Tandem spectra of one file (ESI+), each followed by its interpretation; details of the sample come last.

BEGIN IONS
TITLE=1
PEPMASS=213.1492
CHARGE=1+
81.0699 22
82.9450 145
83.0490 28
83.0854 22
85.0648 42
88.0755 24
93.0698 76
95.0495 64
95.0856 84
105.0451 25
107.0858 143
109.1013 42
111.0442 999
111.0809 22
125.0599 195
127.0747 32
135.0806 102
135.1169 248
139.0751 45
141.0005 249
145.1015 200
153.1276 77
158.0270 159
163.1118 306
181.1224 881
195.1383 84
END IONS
C12H21O3+; most likely C12H20O3 as [M+H]+. No structure assigned. Eluted at 46 s. Energy setting: 30.
Peak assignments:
  195.1383: C12H19O2+ (loss of H2O)
  181.1224: C11H17O2+ (loss of CH4O)
  163.1118: C11H15O+ (loss of CH6O2)
  153.1276: C10H17O+ (loss of C2H4O2)
  145.1015: C11H13+ (loss of CH8O3)
  139.0751: C8H11O2+ (loss of C4H10O)
  135.1169: C10H15+ (loss of C2H6O3)
  135.0806: C9H11O+ (loss of C3H10O2)
  125.0599: C7H9O2+ (loss of C5H12O)
  111.0442: C6H7O2+
  109.1013: C8H13+
  107.0858: C8H11+
  95.0856: C7H11+
  95.0495: C6H7O+
  93.0698: C7H9+
  85.0648: C5H9O+
Chance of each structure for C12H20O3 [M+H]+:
  3-hexylidene-4-methoxy-5-methyloxolan-2-one, CCCCCC=C1C(=O)OC(C)C1OC, p=6%
  3-hexan-2-yl-4-(methoxymethyl)-2H-furan-5-one, CCCCC(C)C1=C(COC)C(=O)OC1, p=4%
  5-methoxy-3,4-dimethyl-5-pentylfuran-2-one, CCCCCC1(OC)OC(=O)C(C)=C1C, p=4%
  none of these, p=86%

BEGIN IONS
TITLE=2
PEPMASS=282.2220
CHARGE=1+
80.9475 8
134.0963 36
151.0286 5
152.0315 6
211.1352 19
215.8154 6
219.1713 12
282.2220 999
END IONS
Ion formula C20H28N+; adduct and structure open. Eluted at 163 s. Energy setting: 30.
Peak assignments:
  282.2220: C20H28N+ precursor
  211.1352: C15H17N+•
  134.0963: C9H12N+

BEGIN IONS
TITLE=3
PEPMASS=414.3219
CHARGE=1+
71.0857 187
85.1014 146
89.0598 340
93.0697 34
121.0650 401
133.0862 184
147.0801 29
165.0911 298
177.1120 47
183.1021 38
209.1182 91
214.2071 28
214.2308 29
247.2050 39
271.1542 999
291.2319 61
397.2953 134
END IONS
Ion formula C23H44NO5+; adduct and structure open. Eluted at 95 s. Energy setting: 30.
Peak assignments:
  397.2953: C23H41O5+ (loss of NH3)
  271.1542: C14H23O5+
  209.1182: C12H17O3+
  165.0911: C10H13O2+
  121.0650: C8H9O+
  85.1014: C6H13+
  71.0857: C5H11+

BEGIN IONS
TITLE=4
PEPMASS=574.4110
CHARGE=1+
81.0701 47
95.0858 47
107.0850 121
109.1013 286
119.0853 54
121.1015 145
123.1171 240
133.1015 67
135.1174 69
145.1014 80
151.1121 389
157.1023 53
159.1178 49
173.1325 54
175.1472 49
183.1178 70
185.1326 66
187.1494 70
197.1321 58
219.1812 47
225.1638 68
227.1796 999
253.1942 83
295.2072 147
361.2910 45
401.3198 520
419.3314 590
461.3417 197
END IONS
C34H56NO6+; most likely C34H52O6 as [M+NH4]+. No structure assigned. Eluted at 118 s. Energy setting: 30.
Peak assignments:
  461.3417: C32H45O2+
  227.1796: C17H23+
  225.1638: C17H21+
  197.1321: C15H17+
  185.1326: C14H17+
  183.1178: C14H15+
  173.1325: C13H17+
  159.1178: C12H15+
  157.1023: C12H13+
  151.1121: C10H15O+
  145.1014: C11H13+
  135.1174: C10H15+
  133.1015: C10H13+
  123.1171: C9H15+
  121.1015: C9H13+
  119.0853: C9H11+
  109.1013: C8H13+
  107.0850: C8H11+
  95.0858: C7H11+
  81.0701: C6H9+

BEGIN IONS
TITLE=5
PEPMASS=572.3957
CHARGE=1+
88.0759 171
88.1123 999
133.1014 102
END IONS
Level 4: C34H54NO6+. Eluted at 114 s. Energy setting: 30.
Peak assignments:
  133.1014: C10H13+

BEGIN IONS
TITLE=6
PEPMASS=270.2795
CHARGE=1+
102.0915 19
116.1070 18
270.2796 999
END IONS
Ion formula C17H36NO+; adduct and structure open. Eluted at 154 s. Energy setting: 30.
Peak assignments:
  270.2796: C17H36NO+ precursor
  116.1070: C6H14NO+
  102.0915: C5H12NO+
Chance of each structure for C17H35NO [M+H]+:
  Capsi-amide, CC(=O)NCCCCCCCCCCCCC(C)C, p=10%
  N-dodecylpentanamide, CCCCCCCCCCCCNC(=O)CCCC, p=9%
  none of these, p=81%

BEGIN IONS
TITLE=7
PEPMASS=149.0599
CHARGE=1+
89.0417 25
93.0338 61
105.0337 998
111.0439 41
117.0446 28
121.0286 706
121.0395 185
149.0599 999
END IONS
Ion formula C9H9O2+; adduct and structure open. Eluted at 45 s. Energy setting: 30.
Peak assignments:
  149.0599: C9H9O2+ precursor
  121.0286: C7H5O2+ (loss of C2H4)
  111.0439: C6H7O2+ (loss of C3H2)
  105.0337: C7H5O+ (loss of C2H4O)
  93.0338: C6H5O+ (loss of C3H4O)
Chance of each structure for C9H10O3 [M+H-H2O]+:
  Ethyl salicylate, CCOC(=O)c1ccccc1O, p=36%
  2-Ethoxybenzoic acid, CCOc1ccccc1C(=O)O, p=3%
  none of these, p=61%

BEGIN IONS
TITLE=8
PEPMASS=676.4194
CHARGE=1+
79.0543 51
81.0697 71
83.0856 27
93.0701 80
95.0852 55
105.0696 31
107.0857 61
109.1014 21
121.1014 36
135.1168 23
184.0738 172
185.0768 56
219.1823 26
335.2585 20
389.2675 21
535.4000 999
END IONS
Ion formula C34H63NO10P+; adduct and structure open. Eluted at 111 s. Energy setting: 30.
Peak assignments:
  535.4000: C32H55O6+
  184.0738: C5H15NO4P+
  107.0857: C8H11+
  95.0852: C7H11+
  93.0701: C7H9+
  81.0697: C6H9+
  79.0543: C6H7+

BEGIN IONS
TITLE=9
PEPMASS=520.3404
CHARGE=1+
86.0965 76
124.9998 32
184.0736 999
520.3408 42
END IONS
C26H51NO7P+; most likely C26H50NO7P as [M+H]+. No structure assigned. Eluted at 63 s. Energy setting: 30.
Peak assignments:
  520.3408: C26H51NO7P+ precursor
  184.0736: C5H15NO4P+
  86.0965: C5H12N+

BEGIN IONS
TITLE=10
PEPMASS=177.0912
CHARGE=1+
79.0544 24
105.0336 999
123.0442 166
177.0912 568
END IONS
Ion formula C11H13O2+; adduct and structure open. Eluted at 61 s. Energy setting: 30.
Peak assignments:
  177.0912: C11H13O2+ precursor
  123.0442: C7H7O2+ (loss of C4H6)
  105.0336: C7H5O+ (loss of C4H8O)

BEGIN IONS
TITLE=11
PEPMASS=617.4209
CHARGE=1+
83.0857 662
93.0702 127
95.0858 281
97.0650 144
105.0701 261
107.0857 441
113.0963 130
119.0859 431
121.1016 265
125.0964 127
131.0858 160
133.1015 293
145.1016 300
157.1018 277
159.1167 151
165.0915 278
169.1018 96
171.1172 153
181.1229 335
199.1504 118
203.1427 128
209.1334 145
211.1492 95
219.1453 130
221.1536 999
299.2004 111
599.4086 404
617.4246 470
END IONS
C40H57O5+; most likely C40H56O5 as [M+H]+. No structure assigned. Eluted at 120 s. Energy setting: 30.
Peak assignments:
  617.4246: C40H57O5+ precursor
  599.4086: C40H55O4+ (loss of H2O)
  299.2004: C20H27O2+
  221.1536: C14H21O2+
  211.1492: C16H19+
  209.1334: C16H17+
  203.1427: C14H19O+
  181.1229: C11H17O2+
  171.1172: C13H15+
  169.1018: C13H13+
  165.0915: C10H13O2+
  159.1167: C12H15+
  157.1018: C12H13+
  145.1016: C11H13+
  133.1015: C10H13+
  131.0858: C10H11+
  125.0964: C8H13O+
  121.1016: C9H13+
  119.0859: C9H11+
  113.0963: C7H13O+
  107.0857: C8H11+
  105.0701: C8H9+
  97.0650: C6H9O+
  95.0858: C7H11+
  93.0702: C7H9+
  83.0857: C6H11+

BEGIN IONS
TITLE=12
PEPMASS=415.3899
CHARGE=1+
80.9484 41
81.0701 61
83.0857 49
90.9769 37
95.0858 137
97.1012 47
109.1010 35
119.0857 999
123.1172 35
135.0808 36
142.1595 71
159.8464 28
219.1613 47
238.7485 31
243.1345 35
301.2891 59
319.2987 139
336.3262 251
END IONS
Formula C24H50N2O3 ([M+H]+), rings plus double bonds: 1. No structure assigned. Eluted at 116 s. Energy setting: 30.
Peak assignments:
  336.3262: C22H42NO+ (loss of C2H9NO2)
  301.2891: C22H37+
  142.1595: C9H20N+
  119.0857: C9H11+
  97.1012: C7H13+
  95.0858: C7H11+
  83.0857: C6H11+
  81.0701: C6H9+

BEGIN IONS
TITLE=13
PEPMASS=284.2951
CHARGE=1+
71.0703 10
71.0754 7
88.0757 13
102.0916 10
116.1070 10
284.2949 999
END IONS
C18H38NO+; most likely C18H37NO as [M+H]+. No structure assigned. Eluted at 186 s. Energy setting: 30.
Peak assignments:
  284.2949: C18H38NO+ precursor
  116.1070: C6H14NO+
  102.0916: C5H12NO+
  88.0757: C4H10NO+
Chance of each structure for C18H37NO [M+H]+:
  N,N-dimethylhexadecanamide, CCCCCCCCCCCCCCCC(=O)N(C)C, p=10%
  none of these, p=90%

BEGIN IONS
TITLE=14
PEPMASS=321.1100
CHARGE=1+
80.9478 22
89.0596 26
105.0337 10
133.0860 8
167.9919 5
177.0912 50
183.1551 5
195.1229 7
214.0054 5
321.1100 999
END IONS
C18H18NaO4+; most likely C18H18O4 as [M+Na]+. No structure assigned. Another ion of the same compound would help confirm this. Eluted at 62 s. Energy setting: 30.
Peak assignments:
  321.1100: C18H18NaO4+ precursor
  177.0912: C11H13O2+
  105.0337: C7H5O+

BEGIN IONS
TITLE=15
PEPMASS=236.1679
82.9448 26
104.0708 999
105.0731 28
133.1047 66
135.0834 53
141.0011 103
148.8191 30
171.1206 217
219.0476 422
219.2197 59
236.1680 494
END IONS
Unassigned. Eluted at 48 s. Energy setting: 30.

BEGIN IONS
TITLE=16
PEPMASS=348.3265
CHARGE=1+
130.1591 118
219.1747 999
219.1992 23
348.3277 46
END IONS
Ion formula C23H42NO+; adduct and structure open. Likely class: Benzene and substituted derivatives. Eluted at 46 s. Energy setting: 30.
Peak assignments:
  348.3277: C23H42NO+ precursor
  219.1747: C15H23O+
  130.1591: C8H20N+

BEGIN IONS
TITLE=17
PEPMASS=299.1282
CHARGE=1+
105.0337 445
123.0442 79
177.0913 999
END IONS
C18H19O4+; most likely C18H18O4 as [M+H]+. No structure assigned. Likely class: Benzene and substituted derivatives. Eluted at 62 s. Energy setting: 30.
Peak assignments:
  177.0913: C11H13O2+
  123.0442: C7H7O2+
  105.0337: C7H5O+
Chance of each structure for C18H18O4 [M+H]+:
  4-benzoyloxybutyl benzoate, O=C(OCCCCOC(=O)c1ccccc1)c1ccccc1, p=17%
  3-benzoyloxybutyl benzoate, CC(CCOC(=O)c1ccccc1)OC(=O)c1ccccc1, p=8%
  none of these, p=75%

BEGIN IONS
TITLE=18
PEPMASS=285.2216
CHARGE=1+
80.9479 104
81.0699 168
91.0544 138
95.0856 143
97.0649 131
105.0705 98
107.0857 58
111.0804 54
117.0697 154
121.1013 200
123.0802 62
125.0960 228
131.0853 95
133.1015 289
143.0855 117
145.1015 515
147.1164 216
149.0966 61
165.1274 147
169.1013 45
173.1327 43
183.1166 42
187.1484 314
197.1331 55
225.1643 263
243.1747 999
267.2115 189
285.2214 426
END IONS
Ion formula C20H29O+; adduct and structure open. Eluted at 121 s. Energy setting: 30.
Peak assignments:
  285.2214: C20H29O+ precursor
  267.2115: C20H27+ (loss of H2O)
  243.1747: C17H23O+ (loss of C3H6)
  225.1643: C17H21+ (loss of C3H8O)
  197.1331: C15H17+ (loss of C5H12O)
  187.1484: C14H19+ (loss of C6H10O)
  183.1166: C14H15+
  173.1327: C13H17+
  169.1013: C13H13+
  165.1274: C11H17O+
  149.0966: C10H13O+
  147.1164: C11H15+
  145.1015: C11H13+
  143.0855: C11H11+
  133.1015: C10H13+
  131.0853: C10H11+
  125.0960: C8H13O+
  123.0802: C8H11O+
  121.1013: C9H13+
  117.0697: C9H9+
  111.0804: C7H11O+
  107.0857: C8H11+
  105.0705: C8H9+
  97.0649: C6H9O+
  95.0856: C7H11+
  91.0544: C7H7+
  81.0699: C6H9+

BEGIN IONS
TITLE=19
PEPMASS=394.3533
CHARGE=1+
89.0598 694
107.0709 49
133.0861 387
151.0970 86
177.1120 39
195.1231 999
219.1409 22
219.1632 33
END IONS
C21H48NO5+; most likely C21H44O5 as [M+NH4]+. No structure assigned. Eluted at 132 s. Energy setting: 30.
Peak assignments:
  195.1231: C8H19O5+
  151.0970: C6H15O4+
  107.0709: C4H11O3+
Chance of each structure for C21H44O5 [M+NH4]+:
  2-[2-[2-(2-tridecoxyethoxy)ethoxy]ethoxy]ethanol, CCCCCCCCCCCCCOCCOCCOCCOCCO, p=13%
  2-[2-[2-(2-tridecan-7-yloxyethoxy)ethoxy]ethoxy]ethanol, CCCCCCC(CCCCCC)OCCOCCOCCOCCO, p=6%
  CCCCCCCCCCCC(C)OCCOCCOCCOCCO (in silico), p=4%
  none of these, p=77%

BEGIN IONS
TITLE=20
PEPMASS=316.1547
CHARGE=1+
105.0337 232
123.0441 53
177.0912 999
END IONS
C18H22NO4+; most likely C18H18O4 as [M+NH4]+. No structure assigned. Likely class: Benzene and substituted derivatives. Eluted at 62 s. Energy setting: 30.
Peak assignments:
  177.0912: C11H13O2+
  123.0441: C7H7O2+
  105.0337: C7H5O+
Chance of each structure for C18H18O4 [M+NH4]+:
  4-benzoyloxybutyl benzoate, O=C(OCCCCOC(=O)c1ccccc1)c1ccccc1, p=18%
  3-benzoyloxybutyl benzoate, CC(CCOC(=O)c1ccccc1)OC(=O)c1ccccc1, p=6%
  3-benzoyloxybutan-2-yl benzoate, CC(OC(=O)c1ccccc1)C(C)OC(=O)c1ccccc1, p=5%
  none of these, p=71%

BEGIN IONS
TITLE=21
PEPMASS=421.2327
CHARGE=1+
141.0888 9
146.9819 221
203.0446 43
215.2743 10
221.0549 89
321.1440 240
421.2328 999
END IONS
C18H39NaO7P+; most likely C18H39O7P as [M+Na]+. No structure assigned. Likely class: Organic phosphoric acids and derivatives. Eluted at 71 s. Energy setting: 30.
Peak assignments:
  421.2328: C18H39NaO7P+ precursor
  321.1440: C12H27NaO6P+
  221.0549: C6H15NaO5P+
  203.0446: C6H13NaO4P+
  146.9819: C2H5NaO4P+
Chance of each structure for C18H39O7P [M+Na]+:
  Tri(butoxyethyl)phosphate, CCCCOCCOP(=O)(OCCOCCCC)OCCOCCCC, p=17%
  none of these, p=83%

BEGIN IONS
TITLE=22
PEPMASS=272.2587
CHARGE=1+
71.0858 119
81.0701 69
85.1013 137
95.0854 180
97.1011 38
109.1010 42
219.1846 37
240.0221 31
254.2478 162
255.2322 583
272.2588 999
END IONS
Myristoyl Ethanolamide, C16H33NO2, [M+H]+, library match (level 2). SMILES CCCCCCCCCCCCCC(=O)NCCO Chain isomers are possible. Eluted at 82 s. Energy setting: 30.
Peak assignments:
  272.2588: C16H34NO2+ precursor
  255.2322: C16H31O2+ (loss of NH3)
  254.2478: C16H32NO+ (loss of H2O)
  109.1010: C8H13+
  97.1011: C7H13+
  95.0854: C7H11+
  85.1013: C6H13+
  81.0701: C6H9+
  71.0858: C5H11+

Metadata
Source: Arabidopsis thaliana
Mass spectrometer: Thermo Q Exactive HF hybrid Orbitrap
Method: lipidomics, CSH C18, positive mode
Material: plant tissue
Project: Arabidopsis Nit1 knockout metabolomics
